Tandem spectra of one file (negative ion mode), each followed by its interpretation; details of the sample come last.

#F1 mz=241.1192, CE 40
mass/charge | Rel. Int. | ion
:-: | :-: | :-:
70.029 | 276 | C3H4NO-
82.029 | 2079 | C4H4NO-
112.039 | 734 | C5H6NO2-
130.086 | 550 | C6H12NO2-
141.102 | 1554 | C7H13N2O-
169.097 | 273 | C8H13N2O2- loss of C3H4O2
197.129 | 6621 | C10H17N2O2- loss of CO2
241.119 | 10000 | C11H17N2O4- (precursor)
Annotation?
Composition C11H17N2O4-; not identified further. Likely class: Carboxylic acids and derivatives. Possibly formed in the source. Observed at 3.4 min.

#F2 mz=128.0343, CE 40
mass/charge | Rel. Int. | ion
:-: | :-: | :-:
82.029 | 172 | C4H4NO- loss of CH2O2
84.044 | 96 | C4H6NO- loss of CO2
128.034 | 10000 | C5H6NO3- (precursor)
Best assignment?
Composition C5H6NO3-; not identified further. Likely class: Carboxylic acids and derivatives. Possibly formed in the source. Observed at 3.4 min.

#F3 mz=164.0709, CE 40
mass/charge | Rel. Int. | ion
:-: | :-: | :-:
72.008 | 3247 | C2H2NO2- loss of C7H8
91.054 | 526 | C7H7- (*Cc1ccccc1)
92.058 | 615 | 
103.054 | 467 | C8H7- loss of CH3NO2
147.044 | 10000 | C9H7O2- loss of NH3
164.070 | 8149 | C9H10NO2- (precursor)
Identity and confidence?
Phenylalanine, NC(Cc1ccccc1)C(=O)O; C9H11NO2, [M-H]-. No standard was run. Likely class: Carboxylic acids and derivatives. Observed at 3.4 min.
Chance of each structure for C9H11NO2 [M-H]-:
Phenylalanine, NC(Cc1ccccc1)C(=O)O: 97%
none of these: 3%

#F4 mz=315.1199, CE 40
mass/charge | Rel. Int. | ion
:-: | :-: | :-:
84.044 | 430 | C4H6NO-
86.023 | 485 | C3H4NO2-
87.008 | 1422 | C3H3O3-
102.055 | 3557 | C4H8NO2-
124.076 | 1053 | C7H10NO-
128.034 | 7529 | C5H6NO3-
140.057 | 1345 | 
141.066 | 1160 | C6H9N2O2-
141.102 | 495 | C7H13N2O-
142.086 | 1882 | C7H12NO2-
146.045 | 2117 | C5H8NO4-
167.081 | 402 | C8H11N2O2-
168.065 | 5439 | C8H10NO3-
183.112 | 677 | C9H15N2O2-
185.092 | 511 | C8H13N2O3-
186.076 | 1245 | C8H12NO4-
271.130 | 1421 | C12H19N2O5- loss of CO2
315.119 | 10000 | C13H19N2O7- (precursor)
Annotation?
Composition C13H19N2O7-; not identified further. Likely class: Carboxylic acids and derivatives. Observed at 3.4 min.

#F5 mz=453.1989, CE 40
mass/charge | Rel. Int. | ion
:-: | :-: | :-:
82.028 | 1182 | C4H4NO-
116.070 | 1669 | C5H10NO2-
127.050 | 1104 | C5H7N2O2-
128.034 | 9277 | C5H6NO3-
166.086 | 450 | C9H12NO2-
169.134 | 900 | C9H17N2O-
183.113 | 2106 | C9H15N2O2-
213.123 | 3547 | C10H17N2O3-
227.103 | 3728 | C10H15N2O4-
239.066 | 1581 | C10H11N2O5-
453.198 | 10000 | C20H29N4O8- (precursor)
Which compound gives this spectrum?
Ion C20H29N4O8-, likely [M-H]- of C20H30N4O8; structure open. Likely class: Polypeptides. Observed at 3.4 min.
Chance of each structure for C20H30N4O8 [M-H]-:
CC(C)C(NC(=O)C(CCC(=O)O)NC(=O)C1CCCN1C(=O)C1CCC(=O)N1)C(=O)O (in silico): 16%
none of these: 84%

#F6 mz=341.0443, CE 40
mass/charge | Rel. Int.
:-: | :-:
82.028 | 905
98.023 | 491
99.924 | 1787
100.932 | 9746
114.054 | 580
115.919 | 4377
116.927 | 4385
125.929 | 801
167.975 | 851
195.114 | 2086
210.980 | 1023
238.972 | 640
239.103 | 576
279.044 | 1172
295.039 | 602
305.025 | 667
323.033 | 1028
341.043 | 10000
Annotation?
No confident match or formula. Observed at 3.4 min.

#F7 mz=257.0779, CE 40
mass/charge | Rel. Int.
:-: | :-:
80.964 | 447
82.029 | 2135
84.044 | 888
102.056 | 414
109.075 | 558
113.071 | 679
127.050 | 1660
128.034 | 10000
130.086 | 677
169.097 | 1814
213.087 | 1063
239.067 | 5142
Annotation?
No confident match or formula. Observed at 3.4 min.

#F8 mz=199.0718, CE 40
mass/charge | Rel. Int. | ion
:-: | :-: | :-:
82.029 | 1580 | C4H4NO-
84.044 | 385 | C4H6NO-
88.039 | 1455 | C3H6NO2-
99.055 | 1609 | C4H7N2O-
126.043 | 295 | 
127.050 | 1292 | C5H7N2O2- loss of C3H4O2
127.086 | 282 | C6H11N2O- loss of C2O3
155.081 | 6401 | C7H11N2O2- loss of CO2
199.072 | 10000 | C8H11N2O4- (precursor)
What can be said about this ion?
Composition C8H11N2O4-; not identified further. Likely class: Carboxylic acids and derivatives. Observed at 3.4 min.

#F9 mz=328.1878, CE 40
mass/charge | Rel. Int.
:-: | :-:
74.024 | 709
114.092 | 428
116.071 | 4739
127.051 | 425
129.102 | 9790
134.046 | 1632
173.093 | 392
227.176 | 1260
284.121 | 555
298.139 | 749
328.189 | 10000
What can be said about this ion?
No annotation. Observed at 3.4 min.

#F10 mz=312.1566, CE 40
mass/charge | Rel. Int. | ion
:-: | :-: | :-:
88.039 | 10000 | C3H6NO2-
116.071 | 1074 | C5H10NO2-
127.050 | 1053 | C5H7N2O2-
134.046 | 3472 | 
136.112 | 495 | C9H14N-
155.082 | 1031 | C7H11N2O2-
157.134 | 495 | C8H17N2O-
179.120 | 535 | 
180.102 | 1438 | C10H14NO2-
222.122 | 495 | C11H16N3O2- loss of C3H6O3
223.108 | 4614 | C11H15N2O3- loss of C3H7NO2
312.153 | 9131 | C14H22N3O5- (precursor)
Identity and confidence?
Composition C14H22N3O5-; not identified further. Possibly formed in the source. Observed at 3.4 min.

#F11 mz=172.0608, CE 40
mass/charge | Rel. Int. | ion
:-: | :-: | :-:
86.024 | 453 | C3H4NO2- loss of C4H6O2
88.039 | 3459 | C3H6NO2- loss of C4H4O2
100.076 | 4526 | C5H10NO- loss of C2O3
116.070 | 2482 | C5H10NO2- loss of C2O2
128.070 | 10000 | C6H10NO2- loss of CO2
128.106 | 438 | 
130.086 | 2710 | 
144.045 | 1088 | 
Identity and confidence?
Composition C7H10NO4-; not identified further. Observed at 3.4 min.

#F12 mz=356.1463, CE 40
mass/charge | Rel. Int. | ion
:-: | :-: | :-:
82.029 | 518 | C4H4NO-
96.008 | 1593 | C4H2NO2-
109.016 | 7915 | 
109.040 | 1552 | C5H5N2O-
114.054 | 723 | C5H8NO2-
127.050 | 10000 | C5H7N2O2-
128.034 | 1177 | C5H6NO3-
130.086 | 922 | C6H12NO2-
166.086 | 1267 | C9H12NO2-
210.076 | 9204 | C10H12NO4-
216.033 | 419 | 
222.125 | 640 | 
225.051 | 1863 | C9H9N2O5-
240.135 | 461 | 
241.065 | 716 | 
241.122 | 538 | 
338.134 | 2654 | C15H20N3O6- loss of H2O
356.141 | 3831 | C15H22N3O7- (precursor)
What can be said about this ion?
Ion C15H22N3O7-, likely [M-H]- of C15H23N3O7; structure open. Observed at 3.4 min.
Chance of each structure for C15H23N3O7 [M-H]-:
CCC(C)C(NC(=O)C(CC(=O)O)NC(=O)C1CCC(=O)N1)C(=O)O (in silico): 14%
CC(C)CC(NC(=O)C(CC(=O)O)NC(=O)C1CCC(=O)N1)C(=O)O (in silico): 5%
none of these: 81%

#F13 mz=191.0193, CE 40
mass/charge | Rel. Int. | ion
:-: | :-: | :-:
57.033 | 556 | C3H5O-
85.028 | 2400 | C4H5O2-
87.008 | 4006 | C3H3O3-
111.008 | 10000 | C5H3O3- loss of CH4O4
129.018 | 618 | C5H5O4- loss of CH2O3
191.019 | 2153 | C6H7O7- (precursor)
Identity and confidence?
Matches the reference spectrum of Citric acid. Formula C6H8O7, ion [M-H]-, structure O=C(O)CC(O)(CC(=O)O)C(=O)O. (Organic acids and derivatives / Carboxylic acids and derivatives). Observed at 3.4 min.

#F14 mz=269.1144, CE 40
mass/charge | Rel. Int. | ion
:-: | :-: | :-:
70.029 | 578 | C3H4NO-
99.071 | 399 | 
116.071 | 5815 | C5H10NO2-
126.054 | 814 | C6H8NO2-
140.106 | 501 | C8H14NO-
154.049 | 620 | C7H8NO3-
168.103 | 668 | C9H14NO2-
176.856 | 409 | 
181.097 | 912 | C9H13N2O2- loss of C3H4O3
197.129 | 2803 | C10H17N2O2- loss of C2O3
215.096 | 637 | 
215.148 | 1522 | 
269.113 | 10000 | C12H17N2O5- (precursor)
What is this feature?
Ion C12H17N2O5-, likely [M-H]- of C12H18N2O5; structure open. Likely class: Carboxylic acids and derivatives. Observed at 3.4 min.

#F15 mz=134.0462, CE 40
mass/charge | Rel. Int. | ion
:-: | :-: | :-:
72.015 | 77 | 
76.988 | 75 | CHO4- loss of C3H7N
92.024 | 343 | 
92.049 | 92 | 
101.933 | 170 | 
107.035 | 1654 | C3H7O4- loss of HCN
116.006 | 169 | 
116.920 | 841 | 
134.046 | 10000 | C4H8NO4- (precursor)
What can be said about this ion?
Composition C4H8NO4-; not identified further. Possibly formed in the source. Observed at 3.4 min.

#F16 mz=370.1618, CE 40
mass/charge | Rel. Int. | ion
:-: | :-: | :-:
82.028 | 413 | C4H4NO-
102.054 | 1694 | C4H8NO2-
116.071 | 362 | C5H10NO2-
127.049 | 368 | C5H7N2O2-
128.013 | 477 | 
128.034 | 7886 | C5H6NO3-
128.055 | 573 | 
130.086 | 539 | C6H12NO2-
136.111 | 344 | C9H14N-
140.071 | 769 | C7H10NO2-
146.044 | 1631 | C5H8NO4-
180.101 | 370 | C10H14NO2-
197.128 | 926 | C10H17N2O2-
219.910 | 379 | 
222.121 | 603 | C11H16N3O2-
223.107 | 993 | C11H15N2O3-
241.119 | 2666 | 
370.161 | 10000 | C16H24N3O7- (precursor)
Which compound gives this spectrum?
Composition C16H24N3O7-; not identified further. Likely class: Polypeptides. Observed at 3.4 min.

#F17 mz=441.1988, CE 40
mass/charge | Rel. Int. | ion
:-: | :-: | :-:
82.029 | 745 | C4H4NO-
88.039 | 4326 | C3H6NO2-
109.039 | 544 | C5H5N2O-
127.051 | 2087 | C5H7N2O2-
128.034 | 10000 | C5H6NO3-
136.112 | 519 | C9H14N-
155.081 | 934 | C7H11N2O2-
180.102 | 4402 | C10H14NO2-
197.127 | 603 | C10H17N2O2-
199.071 | 3330 | C8H11N2O4-
201.123 | 969 | C9H17N2O3-
214.035 | 472 | C8H8NO6-
214.085 | 1033 | C13H12NO2-
223.107 | 601 | C11H15N2O3-
241.119 | 2073 | 
312.157 | 583 | 
423.186 | 2334 | C19H27N4O7- loss of H2O
441.197 | 8799 | C19H29N4O8- (precursor)
Best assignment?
Composition C19H29N4O8-; not identified further. Likely class: Polypeptides. Observed at 3.4 min.

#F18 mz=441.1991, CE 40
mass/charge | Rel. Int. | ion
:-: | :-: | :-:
82.029 | 750 | C4H4NO-
88.039 | 4309 | C3H6NO2-
109.039 | 514 | C5H5N2O-
127.050 | 2036 | C5H7N2O2-
128.034 | 10000 | C5H6NO3-
136.111 | 507 | C9H14N-
155.081 | 797 | C7H11N2O2-
180.102 | 5132 | C10H14NO2-
197.128 | 645 | C10H17N2O2-
199.071 | 2810 | C8H11N2O4-
201.124 | 1045 | C9H17N2O3-
214.105 | 687 | 
214.157 | 471 | C15H20N-
223.109 | 722 | 
241.119 | 2156 | C11H17N2O4-
312.156 | 588 | C14H22N3O5-
423.189 | 2917 | 
441.198 | 8530 | C19H29N4O8- (precursor)
Which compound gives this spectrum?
Composition C19H29N4O8-; not identified further. Likely class: Polypeptides. Observed at 3.4 min.

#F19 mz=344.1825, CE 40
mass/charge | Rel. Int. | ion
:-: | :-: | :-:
109.016 | 567 | 
115.086 | 427 | C5H11N2O-
116.071 | 559 | C5H10NO2-
130.086 | 430 | C6H12NO2-
133.014 | 3459 | C4H5O5-
150.041 | 10000 | 
309.145 | 557 | C15H21N2O5- loss of H2O + NH3
326.173 | 1288 | 
What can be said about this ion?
Composition C15H26N3O6-; not identified further. Another ion of the same compound would help confirm this. Observed at 3.4 min.

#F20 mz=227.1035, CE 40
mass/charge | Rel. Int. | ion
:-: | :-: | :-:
70.028 | 300 | C3H4NO-
82.029 | 1741 | C4H4NO-
112.039 | 681 | C5H6NO2-
116.070 | 575 | C5H10NO2-
126.042 | 306 | 
127.086 | 1361 | C6H11N2O-
129.103 | 420 | C6H13N2O- loss of C4H2O3
183.113 | 7285 | C9H15N2O2- loss of CO2
227.102 | 10000 | C10H15N2O4- (precursor)
Best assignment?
Composition C10H15N2O4-; not identified further. Likely class: Carboxylic acids and derivatives. Possibly formed in the source. Observed at 3.4 min.

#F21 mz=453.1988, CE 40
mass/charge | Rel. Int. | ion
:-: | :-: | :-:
82.029 | 1077 | C4H4NO-
116.071 | 1711 | C5H10NO2-
127.050 | 1099 | C5H7N2O2-
128.034 | 9224 | C5H6NO3-
166.086 | 381 | C9H12NO2-
169.134 | 565 | C9H17N2O-
183.113 | 2483 | C9H15N2O2-
213.124 | 2155 | C10H17N2O3-
227.103 | 5786 | C10H15N2O4-
239.066 | 1190 | C10H11N2O5-
453.198 | 10000 | C20H29N4O8- (precursor)
Identity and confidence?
Ion C20H29N4O8-, likely [M-H]- of C20H30N4O8; structure open. Likely class: Polypeptides. Observed at 3.4 min.
Chance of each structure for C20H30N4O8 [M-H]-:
CC(C)C(NC(=O)C(CCC(=O)O)NC(=O)C1CCCN1C(=O)C1CCC(=O)N1)C(=O)O (in silico): 16%
none of these: 84%

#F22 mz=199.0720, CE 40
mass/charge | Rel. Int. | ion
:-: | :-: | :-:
82.029 | 1610 | C4H4NO-
84.045 | 377 | C4H6NO-
88.039 | 1438 | C3H6NO2-
99.055 | 1423 | C4H7N2O-
126.042 | 330 | 
127.051 | 1400 | C5H7N2O2- loss of C3H4O2
139.051 | 391 | C6H7N2O2- loss of C2H4O2
155.082 | 6177 | C7H11N2O2- loss of CO2
199.071 | 10000 | C8H11N2O4- (precursor)
Which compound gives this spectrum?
Composition C8H11N2O4-; not identified further. Likely class: Carboxylic acids and derivatives. Observed at 3.4 min.

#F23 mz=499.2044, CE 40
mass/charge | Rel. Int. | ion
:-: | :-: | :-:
82.029 | 478 | C4H4NO-
102.055 | 1090 | C4H8NO2-
127.050 | 689 | C5H7N2O2-
128.034 | 10000 | C5H6NO3-
146.045 | 1678 | C5H8NO4-
213.087 | 408 | C9H13N2O4-
223.108 | 424 | C11H15N2O3-
241.118 | 486 | C11H17N2O4-
257.077 | 621 | 
370.161 | 1028 | C16H24N3O7-
499.203 | 5967 | C21H31N4O10- (precursor)
What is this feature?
Composition C21H31N4O10-; not identified further. Observed at 3.4 min.

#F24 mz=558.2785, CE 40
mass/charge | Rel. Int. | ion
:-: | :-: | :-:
73.039 | 825 | C2H5N2O-
74.024 | 1086 | C2H4NO2-
78.958 | 591 | 
113.071 | 517 | C5H9N2O-
114.055 | 544 | C5H8NO2-
127.050 | 1899 | C5H7N2O2-
127.085 | 1373 | 
128.034 | 3623 | C5H6NO3-
140.071 | 524 | C7H10NO2-
141.067 | 515 | C6H9N2O2-
153.103 | 677 | C8H13N2O-
171.077 | 3496 | C7H11N2O3-
180.102 | 3132 | C10H14NO2-
184.071 | 976 | C7H10N3O3-
223.108 | 964 | C11H15N2O3-
298.143 | 523 | C18H20NO3-
514.249 | 2834 | C22H36N5O9- loss of C2H4O
558.275 | 10000 | C24H40N5O10- (precursor)
Best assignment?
Composition C24H40N5O10-; not identified further. Likely class: Polypeptides. Observed at 3.4 min.

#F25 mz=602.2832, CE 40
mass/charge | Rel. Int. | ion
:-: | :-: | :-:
114.055 | 866 | C5H8NO2-
128.034 | 10000 | C5H6NO3-
277.119 | 454 | 
602.282 | 1471 | C29H40N5O9- (precursor)
What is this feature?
Ion C29H40N5O9-, likely [M-H]- of C29H41N5O9; structure open. Observed at 3.4 min.
Chance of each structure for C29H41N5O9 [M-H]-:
beta-casochemotide-1, CC(C)C(NC(=O)C1CCCN1C(=O)C(N)Cc1ccc(O)cc1)C(=O)NC(CCC(=O)O)C(=O)N1CCCC1C(=O)O: 30%
none of these: 70%

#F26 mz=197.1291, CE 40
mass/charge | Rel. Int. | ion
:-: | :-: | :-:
80.964 | 67 | 
82.029 | 1520 | C4H4NO-
84.045 | 178 | C4H6NO-
114.091 | 121 | C6H12NO- loss of C4H5NO
127.050 | 75 | C5H7N2O2- loss of C5H10
141.102 | 1276 | C7H13N2O- loss of C3H4O
154.123 | 94 | C9H16NO- loss of HNCO
168.090 | 164 | 
169.098 | 160 | C8H13N2O2- loss of C2H4
169.133 | 141 | C9H17N2O- loss of CO
197.129 | 10000 | C10H17N2O2- (precursor)
Annotation?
Composition C10H17N2O2-; not identified further. Likely class: Carboxylic acids and derivatives. Possibly formed in the source. Observed at 3.4 min.

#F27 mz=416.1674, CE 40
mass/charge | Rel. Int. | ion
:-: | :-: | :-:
74.024 | 790 | C2H4NO2-
82.029 | 545 | C4H4NO-
86.024 | 559 | C3H4NO2-
87.008 | 1276 | C3H3O3-
100.039 | 792 | C4H6NO2-
102.054 | 1456 | C4H8NO2-
116.069 | 579 | 
116.928 | 486 | 
126.019 | 901 | C5H4NO3-
127.050 | 566 | C5H7N2O2-
128.034 | 10000 | C5H6NO3-
140.034 | 2065 | C6H6NO3-
143.117 | 504 | C7H15N2O-
146.044 | 2773 | C5H8NO4-
227.103 | 512 | C10H15N2O4-
354.137 | 523 | 
372.158 | 921 | 
398.125 | 668 | 
Which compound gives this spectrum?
Composition C17H26N3O9-; not identified further. Another ion of the same compound would help confirm this. Observed at 3.4 min.

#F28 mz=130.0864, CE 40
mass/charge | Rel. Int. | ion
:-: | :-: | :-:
84.081 | 52 | C5H10N- loss of CH2O2
86.060 | 61 | C4H8NO- loss of C2H4O
88.039 | 338 | C3H6NO2- loss of C3H6
130.086 | 10000 | C6H12NO2- (precursor)
Identity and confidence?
Composition C6H12NO2-; not identified further. Likely class: Carboxylic acids and derivatives. Possibly formed in the source. Observed at 3.4 min.

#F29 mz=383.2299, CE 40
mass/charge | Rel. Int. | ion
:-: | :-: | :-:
110.060 | 337 | C6H8NO-
113.071 | 271 | C5H9N2O-
114.055 | 217 | C5H8NO2-
116.071 | 1451 | C5H10NO2-
129.102 | 1101 | C6H13N2O-
139.086 | 338 | C7H11N2O-
141.102 | 278 | C7H13N2O-
169.097 | 941 | C8H13N2O2-
169.133 | 1469 | C9H17N2O-
185.164 | 298 | C10H21N2O-
213.124 | 3716 | C10H17N2O3-
226.156 | 191 | 
240.170 | 180 | C12H22N3O2-
242.187 | 302 | 
266.151 | 226 | 
282.221 | 174 | 
339.240 | 152 | 
383.229 | 10000 | C18H31N4O5- (precursor)
Annotation?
Composition C18H31N4O5-; not identified further. Likely class: Polypeptides. Observed at 3.4 min.
